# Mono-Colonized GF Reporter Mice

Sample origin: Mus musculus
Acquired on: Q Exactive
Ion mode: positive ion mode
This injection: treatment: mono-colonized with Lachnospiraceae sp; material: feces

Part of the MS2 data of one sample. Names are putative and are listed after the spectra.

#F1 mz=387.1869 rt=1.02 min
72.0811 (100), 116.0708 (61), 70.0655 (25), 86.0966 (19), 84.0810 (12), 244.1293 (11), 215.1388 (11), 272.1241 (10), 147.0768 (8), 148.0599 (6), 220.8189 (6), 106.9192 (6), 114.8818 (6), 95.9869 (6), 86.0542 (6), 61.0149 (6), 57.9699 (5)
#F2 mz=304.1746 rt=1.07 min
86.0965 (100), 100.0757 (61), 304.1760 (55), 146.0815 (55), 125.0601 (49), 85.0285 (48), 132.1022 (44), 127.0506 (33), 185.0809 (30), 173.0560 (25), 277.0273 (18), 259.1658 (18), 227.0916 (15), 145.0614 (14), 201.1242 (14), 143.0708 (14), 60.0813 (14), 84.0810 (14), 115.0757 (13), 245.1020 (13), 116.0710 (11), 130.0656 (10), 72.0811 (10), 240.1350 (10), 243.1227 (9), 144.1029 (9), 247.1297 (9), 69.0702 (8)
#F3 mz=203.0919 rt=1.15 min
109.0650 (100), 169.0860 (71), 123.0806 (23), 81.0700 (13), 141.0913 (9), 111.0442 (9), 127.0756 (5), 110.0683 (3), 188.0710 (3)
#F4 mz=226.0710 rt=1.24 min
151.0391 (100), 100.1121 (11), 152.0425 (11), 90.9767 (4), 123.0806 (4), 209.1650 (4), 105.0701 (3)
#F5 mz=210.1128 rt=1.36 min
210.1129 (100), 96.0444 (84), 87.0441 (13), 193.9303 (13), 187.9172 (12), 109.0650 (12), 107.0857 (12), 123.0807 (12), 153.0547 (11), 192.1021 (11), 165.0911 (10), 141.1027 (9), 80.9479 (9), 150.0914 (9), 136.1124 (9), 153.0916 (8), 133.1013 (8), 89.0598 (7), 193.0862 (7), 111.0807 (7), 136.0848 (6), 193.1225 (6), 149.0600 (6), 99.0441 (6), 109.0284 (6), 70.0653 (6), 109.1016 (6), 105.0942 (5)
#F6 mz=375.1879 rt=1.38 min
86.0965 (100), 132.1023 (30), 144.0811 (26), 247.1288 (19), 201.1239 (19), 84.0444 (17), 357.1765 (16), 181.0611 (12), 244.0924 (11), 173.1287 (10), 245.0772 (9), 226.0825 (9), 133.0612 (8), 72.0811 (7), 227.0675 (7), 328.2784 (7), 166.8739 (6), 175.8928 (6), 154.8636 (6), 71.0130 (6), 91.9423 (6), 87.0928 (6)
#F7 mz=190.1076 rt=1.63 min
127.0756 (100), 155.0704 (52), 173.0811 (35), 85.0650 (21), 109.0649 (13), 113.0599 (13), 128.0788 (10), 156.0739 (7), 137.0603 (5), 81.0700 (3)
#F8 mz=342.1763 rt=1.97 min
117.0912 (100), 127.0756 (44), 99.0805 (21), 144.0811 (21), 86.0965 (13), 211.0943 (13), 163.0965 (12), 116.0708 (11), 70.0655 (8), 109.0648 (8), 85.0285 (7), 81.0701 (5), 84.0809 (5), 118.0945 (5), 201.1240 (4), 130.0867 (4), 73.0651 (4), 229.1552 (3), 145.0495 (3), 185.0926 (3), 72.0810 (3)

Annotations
F1 (387.1869): C16H27N4O7+; most likely C16H26N4O7 as [M+H]+. No structure assigned. (p = 0.92).
Chance of each structure for C16H26N4O7 [M+H]+: CC(C)C(NC(=O)C(CC(=O)O)NC(=O)CN)C(=O)N1CCCC1C(=O)O (in silico) (0.14) | something else (0.86)
Peak formulas, by exact mass: 272.1241 = C11H18N3O5+ (loss of C5H9NO2) | 244.1293 = C10H18N3O4+ (loss of C6H9NO3) | 215.1388 = C10H19N2O3+ (loss of C6H8N2O4) | 148.0599 = C5H10NO4+ | 147.0768 = C5H11N2O3+ | 116.0708 = C5H10NO2+ | 86.0966 = C5H12N+ | 84.0810 = C5H10N+ | 72.0811 = C4H10N+ | 70.0655 = C4H8N+
F2 (304.1746): acylcarnitine; CAR 7:1;O2; C14H25NO6; [M+H]+.
Peak formulas, by exact mass: 304.1760 = C14H26NO6+ precursor | 245.1020 = C11H17O6+ (loss of C3H9N) | 243.1227 = C12H19O5+ (loss of C2H7NO) | 240.1350 = C13H20O4+• | 227.0916 = C11H15O5+ (loss of C3H11NO) | 185.0809 = C9H13O4+ (loss of C5H13NO2) | 146.0815 = C6H12NO3+ (loss of C8H14O3) | 144.1029 = C7H14NO2+ (loss of C7H12O4) | 143.0708 = C7H11O3+ (loss of C7H15NO3) | 132.1022 = C6H14NO2+ (loss of C8H12O4) | 130.0656 = C9H8N+ (loss of C5H18O6) | 125.0601 = C7H9O2+ (loss of C7H17NO4) | 116.0710 = C5H10NO2+ (loss of C9H16O4) | 115.0757 = C6H11O2+ (loss of C8H15NO4) | 100.0757 = C5H10NO+ | 86.0965 = C5H12N+ | 85.0285 = C4H5O2+ | 84.0810 = C5H10N+ | 72.0811 = C4H10N+ | 69.0702 = C5H9+ | 60.0813 = C3H10N+
F3 (203.0919): Ion formula C9H15O5+; adduct and structure open. This ion alone may not settle the call. (p = 0.90).
Peak formulas, by exact mass: 141.0913 = C8H13O2+ (loss of CH2O3) | 127.0756 = C7H11O2+ (loss of C2H4O3) | 111.0442 = C6H7O2+ (loss of C3H8O3) | 109.0650 = C7H9O+ (loss of C2H6O4) | 81.0700 = C6H9+ (loss of C3H6O5)
F4 (226.0710): Ion formula C10H12NO5+; adduct and structure open. (p = 0.99).
Peak formulas, by exact mass: 151.0391 = C8H7O3+ (loss of C2H5NO2)
F5 (210.1128): Ion formula C11H16NO3+; adduct and structure open. (p = 0.98).
Chance of each structure for C11H15NO3 [M+H]+: CN1C(=O)C2(C)C3CCC(O3)C2(C)C1=O (0.19) | something else (0.81)
Peak formulas, by exact mass: 210.1129 = C11H16NO3+ precursor | 193.0862 = C11H13O3+ (loss of NH3) | 192.1021 = C11H14NO2+ (loss of H2O) | 165.0911 = C10H13O2+ (loss of CH3NO) | 153.0916 = C9H13O2+ (loss of C2H3NO) | 153.0547 = C8H9O3+ (loss of C3H7N) | 150.0914 = C9H12NO+ (loss of C2H4O2) | 149.0600 = C9H9O2+ (loss of C2H7NO) | 136.1124 = C9H14N+ (loss of C2H2O3) | 133.1013 = C10H13+ (loss of CH3NO3) | 111.0807 = C7H11O+ (loss of C4H5NO2) | 109.1016 = C8H13+ (loss of C3H3NO3) | 109.0650 = C7H9O+ (loss of C4H7NO2) | 109.0284 = C6H5O2+ (loss of C5H11NO) | 107.0857 = C8H11+ (loss of C3H5NO3) | 99.0441 = C5H7O2+ (loss of C6H9NO) | 96.0444 = C5H6NO+ (loss of C6H10O2) | 87.0441 = C4H7O2+ (loss of C7H9NO) | 70.0653 = C4H8N+ (loss of C7H8O3)
F6 (375.1879): C15H27N4O7+; most likely C15H26N4O7 as [M+H]+. No structure assigned.
Peak formulas, by exact mass: 357.1765 = C15H25N4O6+ (loss of H2O) | 247.1288 = C10H19N2O5+ (loss of C5H8N2O2) | 245.0772 = C9H13N2O6+ (loss of C6H14N2O) | 244.0924 = C9H14N3O5+ (loss of C6H13NO2) | 227.0675 = C9H11N2O5+ (loss of C6H16N2O2) | 226.0825 = C9H12N3O4+ (loss of C6H15NO3) | 201.1239 = C9H17N2O3+ (loss of C6H10N2O4) | 181.0611 = C8H9N2O3+ (loss of C7H18N2O4) | 173.1287 = C8H17N2O2+ | 144.0811 = C10H10N+ | 133.0612 = C4H9N2O3+ | 132.1023 = C6H14NO2+ | 86.0965 = C5H12N+ | 84.0444 = C4H6NO+ | 72.0811 = C4H10N+ | 71.0130 = C3H3O2+
F7 (190.1076): Ion formula C8H16NO4+; adduct and structure open. (p = 1.00).
Peak formulas, by exact mass: 173.0811 = C8H13O4+ (loss of NH3) | 155.0704 = C8H11O3+ (loss of H2O + NH3) | 137.0603 = C8H9O2+ (loss of 2 H2O + NH3) | 127.0756 = C7H11O2+ (loss of CH5NO2) | 113.0599 = C6H9O2+ (loss of C2H7NO2) | 109.0649 = C7H9O+ (loss of CH7NO3) | 85.0650 = C5H9O+ (loss of C3H7NO3)
F8 (342.1763): Ion formula C13H28NO9+; adduct and structure open. (p = 0.99).
Peak formulas, by exact mass: 163.0965 = C7H15O4+ (loss of C6H13NO5) | 127.0756 = C7H11O2+ | 117.0912 = C6H13O2+ | 109.0648 = C7H9O+ | 99.0805 = C6H11O+ | 85.0285 = C4H5O2+ | 81.0701 = C6H9+
